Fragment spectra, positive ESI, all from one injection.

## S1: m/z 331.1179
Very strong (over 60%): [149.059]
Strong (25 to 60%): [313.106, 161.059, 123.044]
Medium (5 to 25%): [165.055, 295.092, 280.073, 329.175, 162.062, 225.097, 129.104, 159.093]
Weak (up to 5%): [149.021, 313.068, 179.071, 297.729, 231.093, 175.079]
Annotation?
C18H19O6+; most likely C18H18O6 as [M+H]+. No structure assigned. Likely class: Furanoid lignans. Eluted at 143 s.
Structure candidates for C18H18O6 [M+H]+, most likely first: 0.13 3,4-bis[(3,4-dihydroxyphenyl)methyl]oxolan-2-one, O=C1OCC(Cc2ccc(O)c(O)c2)C1Cc1ccc(O)c(O)c1; 0.06 O=C1OCC(Cc2cc(O)cc(O)c2)C1Cc1cc(O)cc(O)c1 (in silico); 0.81 something else
Peaks: 313.106: C18H17O5+ loss of H2O; 179.071: C10H11O3+ loss of C8H8O3; 165.055: C9H9O3+ loss of C9H10O3; 161.059: C10H9O2+ loss of C8H10O4; 149.059: C9H9O2+ loss of C9H10O4; 123.044: C7H7O2+

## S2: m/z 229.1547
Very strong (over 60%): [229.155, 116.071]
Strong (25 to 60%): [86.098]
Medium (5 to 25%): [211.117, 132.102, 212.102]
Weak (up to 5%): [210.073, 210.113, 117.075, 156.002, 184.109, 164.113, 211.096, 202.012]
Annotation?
C11H21N2O3+; most likely C11H20N2O3 as [M+H]+. No structure assigned. Likely class: Carboxylic acids and derivatives. Eluted at 84 s.
Structure candidates for C11H20N2O3 [M+H]+, most likely first: 0.14 H-Ile-Pro-OH, CCC(C)C(N)C(=O)N1CCCC1C(=O)O; 0.12 Leucylproline, CC(C)CC(N)C(=O)N1CCCC1C(=O)O; 0.74 something else
Peaks: 229.155: precursor; 132.102: C6H14NO2+ loss of C5H7NO; 116.071: C5H10NO2+ loss of C6H11NO

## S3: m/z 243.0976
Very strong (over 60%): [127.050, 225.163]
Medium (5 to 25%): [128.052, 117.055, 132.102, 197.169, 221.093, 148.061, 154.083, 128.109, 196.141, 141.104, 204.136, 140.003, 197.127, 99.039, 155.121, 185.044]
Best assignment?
Ion formula C10H15N2O5+; adduct and structure open. Eluted at 67 s.
Peaks: 185.044: C8H9O5+ loss of C2H6N2; 148.061: C5H10NO4+ loss of C5H5NO; 127.050: C5H7N2O2+ loss of C5H8O3; 117.055: C5H9O3+ loss of C5H6N2O2

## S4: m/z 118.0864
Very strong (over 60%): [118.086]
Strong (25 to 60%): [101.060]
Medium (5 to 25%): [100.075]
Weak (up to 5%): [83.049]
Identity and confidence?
Ion formula C5H12NO2+; adduct and structure open. Eluted at 17 s.
Peaks: 118.086: precursor; 101.060: C5H9O2+ loss of NH3; 100.075: C5H10NO+ loss of H2O; 83.049: C5H7O+ loss of H2O + NH3

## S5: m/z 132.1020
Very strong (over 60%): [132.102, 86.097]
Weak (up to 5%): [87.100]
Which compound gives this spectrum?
C6H14NO2+; most likely C6H13NO2 as [M+H]+. No structure assigned. Likely class: Carboxylic acids and derivatives. Eluted at 19 s.
Structure candidates for C6H13NO2 [M+H]+, most likely first: 0.10 2-(propylamino)propanoic acid, CCCNC(C)C(=O)O; 0.09 Leucine, CC(C)CC(N)C(=O)O; 0.81 something else
Peaks: 132.102: precursor; 86.097: C5H12N+ loss of CH2O2

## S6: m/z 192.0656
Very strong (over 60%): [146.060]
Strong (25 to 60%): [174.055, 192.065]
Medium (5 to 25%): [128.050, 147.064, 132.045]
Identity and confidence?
Ion formula C10H10NO3+; adduct and structure open. Likely class: Indoles and derivatives. Eluted at 119 s.
Peaks: 192.065: precursor; 174.055: C10H8NO2+ loss of H2O; 146.060: C9H8NO+ loss of CH2O2; 132.045: C8H6NO+ loss of C2H4O2; 128.050: C9H6N+ loss of CH2O2 + H2O

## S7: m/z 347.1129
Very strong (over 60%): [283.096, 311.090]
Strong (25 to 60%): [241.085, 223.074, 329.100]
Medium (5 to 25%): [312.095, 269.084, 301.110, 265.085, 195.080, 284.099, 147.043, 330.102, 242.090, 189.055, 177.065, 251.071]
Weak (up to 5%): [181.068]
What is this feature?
C18H19O7+; most likely C18H18O7 as [M+H]+. No structure assigned. Eluted at 161 s.
Peaks: 311.090: C18H15O5+ loss of 2 H2O; 283.096: C17H15O4+ loss of CH2O2 + H2O; 265.085: C17H13O3+ loss of CH6O4; 251.071: C16H11O3+ loss of C2H8O4; 241.085: C15H13O3+ loss of C3H6O4; 195.080: C14H11O+ loss of C4H8O6; 189.055: C11H9O3+ loss of C7H10O4; 147.043: C9H7O2+

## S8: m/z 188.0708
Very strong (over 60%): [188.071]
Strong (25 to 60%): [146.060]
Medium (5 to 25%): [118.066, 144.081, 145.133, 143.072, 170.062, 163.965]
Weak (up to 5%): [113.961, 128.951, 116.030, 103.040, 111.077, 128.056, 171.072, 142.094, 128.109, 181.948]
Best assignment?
Ion formula C11H10NO2+; adduct and structure open. Eluted at 79 s.
Peaks: 188.071: precursor; 146.060: C9H8NO+ loss of C2H2O; 144.081: C10H10N+ loss of CO2; 118.066: C8H8N+ loss of C3H2O2

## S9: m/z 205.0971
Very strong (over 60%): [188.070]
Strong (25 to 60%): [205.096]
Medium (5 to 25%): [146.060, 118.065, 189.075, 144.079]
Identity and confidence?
Neutral formula C11H12N2O2 ([M+H]+); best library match Tryptophan, SMILES NC(Cc1c[nH]c2ccccc12)C(=O)O. The isomer O=C(O)CNCc1c[nH]c2ccccc12 fits about as well. Compound class: Organoheterocyclic compounds > Indoles and derivatives. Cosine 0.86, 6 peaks. Eluted at 77 s.
Peaks: 205.096: precursor; 188.070: C11H10NO2+ loss of NH3; 146.060: C9H8NO+ loss of C2H5NO; 118.065: C8H8N+ loss of C3H5NO2

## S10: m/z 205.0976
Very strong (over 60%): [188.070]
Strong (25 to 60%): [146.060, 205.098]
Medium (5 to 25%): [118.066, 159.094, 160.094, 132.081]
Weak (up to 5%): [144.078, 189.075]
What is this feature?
Putatively Tryptophan (C11H12N2O2, [M+H]+): NC(Cc1c[nH]c2ccccc12)C(=O)O The spectrum does not separate it from O=C(O)CNCc1c[nH]c2ccccc12. Belongs to Organoheterocyclic compounds / Indoles and derivatives. Eluted at 76 s.
Peaks: 205.098: precursor; 188.070: C11H10NO2+ loss of NH3; 146.060: C9H8NO+ loss of C2H5NO; 132.081: C9H10N+ loss of C2H3NO2

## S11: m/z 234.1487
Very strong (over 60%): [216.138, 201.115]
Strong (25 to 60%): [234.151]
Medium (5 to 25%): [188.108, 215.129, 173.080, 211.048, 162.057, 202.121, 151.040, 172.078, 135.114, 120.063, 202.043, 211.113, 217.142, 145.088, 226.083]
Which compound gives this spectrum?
Ion formula C14H20NO2+; adduct and structure open. Eluted at 163 s.
Peaks: 234.151: precursor; 216.138: C14H18NO+ loss of H2O; 201.115: C13H15NO+•; 188.108: C12H14NO+ loss of C2H6O; 145.088: C10H11N+•

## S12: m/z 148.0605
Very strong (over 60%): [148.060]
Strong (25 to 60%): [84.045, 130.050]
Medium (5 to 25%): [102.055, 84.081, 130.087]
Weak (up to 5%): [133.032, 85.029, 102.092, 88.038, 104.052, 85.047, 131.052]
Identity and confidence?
glutamic acid, NC(CCC(=O)O)C(=O)O; C5H9NO4, [M+H]+. No standard was run. Likely class: Carboxylic acids and derivatives. Eluted at 20 s.
Structure candidates for C5H9NO4 [M+H]+, most likely first: 0.97 glutamic acid, NC(CCC(=O)O)C(=O)O; 0.03 something else
Peaks: 148.060: precursor; 130.050: C5H8NO3+ loss of H2O; 102.055: C4H8NO2+ loss of CH2O2; 85.029: C4H5O2+ loss of CH5NO2; 84.045: C4H6NO+ loss of CH2O2 + H2O

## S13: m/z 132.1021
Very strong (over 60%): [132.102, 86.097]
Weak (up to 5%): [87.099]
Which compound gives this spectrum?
C6H14NO2+; most likely C6H13NO2 as [M+H]+. No structure assigned. Likely class: Carboxylic acids and derivatives. Eluted at 20 s.
Structure candidates for C6H13NO2 [M+H]+, most likely first: 0.50 Leucine, CC(C)CC(N)C(=O)O; 0.06 Isoleucine, CCC(C)C(N)C(=O)O; 0.44 something else
Peaks: 132.102: precursor; 86.097: C5H12N+ loss of CH2O2

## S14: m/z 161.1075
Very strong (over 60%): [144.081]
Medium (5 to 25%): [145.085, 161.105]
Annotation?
C10H13N2+; most likely C10H12N2 as [M+H]+. No structure assigned. Likely class: Indoles and derivatives. Eluted at 86 s.
Structure candidates for C10H12N2 [M+H]+, most likely first: 0.20 Tryptamine, NCCc1c[nH]c2ccccc12; 0.80 something else
Peaks: 144.081: C10H10N+ loss of NH3

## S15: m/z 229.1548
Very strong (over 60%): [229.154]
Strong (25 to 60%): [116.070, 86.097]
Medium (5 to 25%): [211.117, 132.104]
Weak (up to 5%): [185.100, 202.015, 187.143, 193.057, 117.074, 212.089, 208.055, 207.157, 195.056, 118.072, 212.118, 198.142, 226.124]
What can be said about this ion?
C11H21N2O3+; most likely C11H20N2O3 as [M+H]+. No structure assigned. Likely class: Carboxylic acids and derivatives. Eluted at 85 s.
Structure candidates for C11H20N2O3 [M+H]+, most likely first: 0.14 H-Ile-Pro-OH, CCC(C)C(N)C(=O)N1CCCC1C(=O)O; 0.12 Leucylproline, CC(C)CC(N)C(=O)N1CCCC1C(=O)O; 0.74 something else
Peaks: 229.154: precursor; 187.143: C9H19N2O2+ loss of C2H2O; 116.070: C5H10NO2+ loss of C6H11NO; 86.097: C5H12N+ loss of C6H9NO3

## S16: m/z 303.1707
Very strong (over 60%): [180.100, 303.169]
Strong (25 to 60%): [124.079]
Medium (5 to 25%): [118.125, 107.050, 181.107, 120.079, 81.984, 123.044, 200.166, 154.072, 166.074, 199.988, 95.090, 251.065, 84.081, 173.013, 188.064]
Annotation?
Unknown. Eluted at 158 s.

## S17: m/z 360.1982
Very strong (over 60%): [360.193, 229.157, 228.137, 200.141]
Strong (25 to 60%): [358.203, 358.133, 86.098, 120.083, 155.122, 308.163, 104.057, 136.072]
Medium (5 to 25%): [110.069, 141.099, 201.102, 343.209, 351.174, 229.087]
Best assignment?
Not annotated. Eluted at 123 s.

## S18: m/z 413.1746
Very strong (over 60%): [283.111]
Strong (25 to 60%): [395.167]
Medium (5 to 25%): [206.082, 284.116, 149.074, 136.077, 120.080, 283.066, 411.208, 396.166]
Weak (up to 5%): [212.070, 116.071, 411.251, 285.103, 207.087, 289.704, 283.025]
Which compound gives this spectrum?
C19H29N2O6S+; most likely C19H28N2O6S as [M+H]+. No structure assigned. Eluted at 169 s.
Structure candidates for C19H28N2O6S [M+H]+, most likely first: 0.19 CC(C)(CO)C(O)C(=O)NCCC(=O)NCCSC(=O)Cc1ccc(O)cc1 (in silico); 0.81 something else
Peaks: 283.111: C13H19N2O3S+ loss of C6H10O3; 212.070: C13H10NO2+; 206.082: C11H12NO3+; 149.074: C5H13N2OS+; 120.080: C8H10N+; 116.071: C5H10NO2+

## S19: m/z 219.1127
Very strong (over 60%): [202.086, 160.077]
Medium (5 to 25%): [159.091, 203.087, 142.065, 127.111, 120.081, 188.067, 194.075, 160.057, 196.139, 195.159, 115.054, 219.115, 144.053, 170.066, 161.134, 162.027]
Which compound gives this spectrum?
C12H15N2O2+; most likely C12H14N2O2 as [M+H]+. No structure assigned. Eluted at 121 s.
Structure candidates for C12H14N2O2 [M+H]+, most likely first: 0.42 2-(1H-indol-3-ylmethylamino)propanoic acid, CC(NCc1c[nH]c2ccccc12)C(=O)O; 0.58 something else
Peaks: 219.115: precursor; 202.086: C12H12NO2+ loss of NH3; 159.091: C10H11N2+ loss of C2H4O2; 142.065: C10H8N+ loss of C2H7NO2; 120.081: C8H10N+ loss of C4H5NO2; 115.054: C9H7+ loss of C3H8N2O2

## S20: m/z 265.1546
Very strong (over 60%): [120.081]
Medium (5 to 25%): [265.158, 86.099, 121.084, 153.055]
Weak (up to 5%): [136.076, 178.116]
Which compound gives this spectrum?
C14H21N2O3+; most likely C14H20N2O3 as [M+H]+. No structure assigned. Likely class: Carboxylic acids and derivatives. Eluted at 94 s.
Peaks: 153.055: C8H9O3+ loss of C6H12N2; 136.076: C8H10NO+ loss of C6H11NO2; 120.081: C8H10N+ loss of C6H11NO3

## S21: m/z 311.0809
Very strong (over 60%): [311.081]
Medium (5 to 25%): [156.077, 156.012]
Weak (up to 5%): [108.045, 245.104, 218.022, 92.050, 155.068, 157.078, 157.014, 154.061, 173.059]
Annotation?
[M+H]+ of Sulfadimethoxine (C12H14N4O4S); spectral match. COc1cc(NS(=O)(=O)c2ccc(N)cc2)nc(OC)n1 The isomer Sulfadoxine (COc1ncnc(NS(=O)(=O)c2ccc(N)cc2)c1OC) fits about as well. Belongs to Benzene and substituted derivatives. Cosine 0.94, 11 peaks. Eluted at 193 s.
Peaks: 311.081: precursor; 245.104: C12H13N4O2+ loss of H2O2S; 156.077: C6H10N3O2+ loss of C6H5NO2S; 156.012: C6H6NO2S+ loss of C6H9N3O2; 155.068: C6H9N3O2+•; 154.061: C6H8N3O2+ loss of C6H7NO2S; 108.045: C6H6NO+; 92.050: C6H6N+

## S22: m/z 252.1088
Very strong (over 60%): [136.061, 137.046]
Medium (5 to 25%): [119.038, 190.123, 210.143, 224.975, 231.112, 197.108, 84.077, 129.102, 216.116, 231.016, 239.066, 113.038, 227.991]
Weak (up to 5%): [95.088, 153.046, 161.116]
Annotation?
C10H14N5O3+; most likely C10H13N5O3 as [M+H]+. No structure assigned. Likely class: Imidazopyrimidines. Eluted at 25 s.
Structure candidates for C10H13N5O3 [M+H]+, most likely first: 0.26 cordycepin, Nc1ncnc2c1ncn2C1OC(CO)CC1O; 0.10 5'-deoxyadenosine, CC1OC(n2cnc3c(N)ncnc32)C(O)C1O; 0.04 Deoxyadenosine, Nc1ncnc2c1ncn2C1CC(O)C(CO)O1; 0.03 Oxetanocin A, Nc1ncnc2c1ncn2C1OC(CO)C1CO; 0.57 something else
Peaks: 137.046: C5H5N4O+ loss of C5H9NO2; 136.061: C5H6N5+ loss of C5H8O3

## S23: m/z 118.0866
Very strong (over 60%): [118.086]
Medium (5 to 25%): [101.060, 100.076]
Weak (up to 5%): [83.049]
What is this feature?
Ion formula C5H12NO2+; adduct and structure open. Eluted at 19 s.
Peaks: 118.086: precursor; 101.060: C5H9O2+ loss of NH3; 100.076: C5H10NO+ loss of H2O; 83.049: C5H7O+ loss of H2O + NH3

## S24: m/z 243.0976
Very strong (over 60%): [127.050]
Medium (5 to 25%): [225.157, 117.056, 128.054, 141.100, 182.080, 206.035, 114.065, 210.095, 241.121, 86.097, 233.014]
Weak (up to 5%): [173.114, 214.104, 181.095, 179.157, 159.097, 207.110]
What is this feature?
C10H15N2O5+; most likely C10H14N2O5 as [M+H]+. No structure assigned. Eluted at 66 s.
Structure candidates for C10H14N2O5 [M+H]+, most likely first: 0.26 Thymidine, Cc1cn(C2CC(O)C(CO)O2)c(=O)[nH]c1=O; 0.04 Cc1cn(CC2COC(CO)O2)c(=O)[nH]c1=O; 0.03 Cc1cn(CC2OCC(CO)O2)c(=O)[nH]c1=O; 0.67 something else
Peaks: 127.050: C5H7N2O2+ loss of C5H8O3; 86.097: C5H12N+ loss of C5H3NO5

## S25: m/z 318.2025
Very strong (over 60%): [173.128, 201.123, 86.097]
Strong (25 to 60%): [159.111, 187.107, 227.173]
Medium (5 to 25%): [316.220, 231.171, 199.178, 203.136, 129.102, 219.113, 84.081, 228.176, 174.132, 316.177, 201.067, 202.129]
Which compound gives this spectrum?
C14H28N3O5+; most likely C14H27N3O5 as [M+H]+. No structure assigned. Likely class: Carboxylic acids and derivatives. Eluted at 107 s.
Peaks: 231.171: C11H23N2O3+ loss of C3H5NO2; 219.113: C12H15N2O2+ loss of C2H13NO3; 201.123: C9H17N2O3+ loss of C5H11NO2; 187.107: C8H15N2O3+ loss of C6H13NO2; 173.128: C8H17N2O2+ loss of C6H11NO3; 129.102: C6H13N2O+ loss of C8H15NO4; 86.097: C5H12N+; 84.081: C5H10N+

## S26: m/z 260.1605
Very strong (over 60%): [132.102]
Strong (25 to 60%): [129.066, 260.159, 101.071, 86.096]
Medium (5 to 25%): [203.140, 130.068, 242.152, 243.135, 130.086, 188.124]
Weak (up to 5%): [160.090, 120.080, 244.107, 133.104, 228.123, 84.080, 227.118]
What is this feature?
C11H22N3O4+; most likely C11H21N3O4 as [M+H]+. No structure assigned. Likely class: Carboxylic acids and derivatives. Eluted at 73 s.
Peaks: 260.159: precursor; 243.135: C11H19N2O4+ loss of NH3; 132.102: C6H14NO2+ loss of C5H8N2O2; 130.086: C6H12NO2+ loss of C5H10N2O2; 129.066: C5H9N2O2+ loss of C6H13NO2; 120.080: C8H10N+ loss of C3H12N2O4; 101.071: C4H9N2O+ loss of C7H13NO3; 86.096: C5H12N+ loss of C6H10N2O4

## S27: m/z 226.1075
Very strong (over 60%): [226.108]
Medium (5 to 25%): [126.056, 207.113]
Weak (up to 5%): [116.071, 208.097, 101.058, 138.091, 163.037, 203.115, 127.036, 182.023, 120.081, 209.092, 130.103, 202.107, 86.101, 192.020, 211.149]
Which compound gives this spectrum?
Ion formula C11H16NO4+; adduct and structure open. Eluted at 77 s.
Peaks: 226.108: precursor; 208.097: C11H14NO3+ loss of H2O; 138.091: C8H12NO+ loss of C3H4O3; 126.056: C6H8NO2+ loss of C5H8O2; 120.081: C8H10N+ loss of C3H6O4; 116.071: C5H10NO2+ loss of C6H6O2

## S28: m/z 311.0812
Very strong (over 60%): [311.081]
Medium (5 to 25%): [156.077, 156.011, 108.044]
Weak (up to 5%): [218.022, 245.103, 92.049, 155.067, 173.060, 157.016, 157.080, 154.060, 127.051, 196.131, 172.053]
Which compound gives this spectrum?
[M+H]+ of Sulfadimethoxine (C12H14N4O4S); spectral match. COc1cc(NS(=O)(=O)c2ccc(N)cc2)nc(OC)n1 Alternative with the same formula: Sulfadoxine (COc1ncnc(NS(=O)(=O)c2ccc(N)cc2)c1OC). Class: Benzene and substituted derivatives. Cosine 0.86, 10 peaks. Eluted at 192 s.
Peaks: 311.081: precursor; 245.103: C12H13N4O2+ loss of H2O2S; 218.022: C6H8N3O4S+ loss of C6H7N; 156.077: C6H10N3O2+ loss of C6H5NO2S; 156.011: C6H6NO2S+ loss of C6H9N3O2; 154.060: C6H8N3O2+ loss of C6H7NO2S; 127.051: C5H7N2O2+ loss of C7H8N2O2S; 108.044: C6H6NO+; 92.049: C6H6N+

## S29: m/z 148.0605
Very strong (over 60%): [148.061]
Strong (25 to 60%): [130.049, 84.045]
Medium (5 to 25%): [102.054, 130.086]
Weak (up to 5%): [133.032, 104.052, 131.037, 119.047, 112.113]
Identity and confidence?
glutamic acid, NC(CCC(=O)O)C(=O)O; C5H9NO4, [M+H]+. No standard was run. Likely class: Carboxylic acids and derivatives. Eluted at 21 s.
Structure candidates for C5H9NO4 [M+H]+, most likely first: 0.94 glutamic acid, NC(CCC(=O)O)C(=O)O; 0.06 something else
Peaks: 148.061: precursor; 130.049: C5H8NO3+ loss of H2O; 102.054: C4H8NO2+ loss of CH2O2; 84.045: C4H6NO+ loss of CH2O2 + H2O

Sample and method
Organism or sample type: Mus musculus
Instrument: maXis
Study design: Metabolomics of a mouse model of autism induced by maternal immune stimulation (poly I:C) in pregnant mice, with offspring or dams carrying or not Streptococcus colonization. Many tissues and biofluids (feces, brain, liver, placenta, intestine, serum, urine) were sampled.
Treatment: poly I:C, no Streptococcus
Material: cecum
Project: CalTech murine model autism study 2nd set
